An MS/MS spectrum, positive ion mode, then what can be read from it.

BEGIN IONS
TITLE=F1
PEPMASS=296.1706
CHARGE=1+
87.0442 37 C4H7O2+
89.0599 39 C4H9O2+
103.0391 100 C4H7O3+
115.0753 27 C6H11O2+
131.0701 27 C6H11O3+
175.0973 18 C8H15O4+
250.1085 20
278.1023 29
278.1382 33
279.1408 29
END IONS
Likely formula C12H22O7 ([M+NH4]+, ion C12H26NO7+). Retention time: 3.7 min.
Ranked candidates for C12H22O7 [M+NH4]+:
  1,4,7,10,13,16-hexaoxacyclooctadecan-2-one, O=C1COCCOCCOCCOCCOCCO1 (14%)
  something else (86%)

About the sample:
Source given for the study: environmental samples
MS platform: Q Exactive
This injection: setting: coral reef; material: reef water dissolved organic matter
Dataset: Moorea2021 Diel PearlJam Recharge
MassIVE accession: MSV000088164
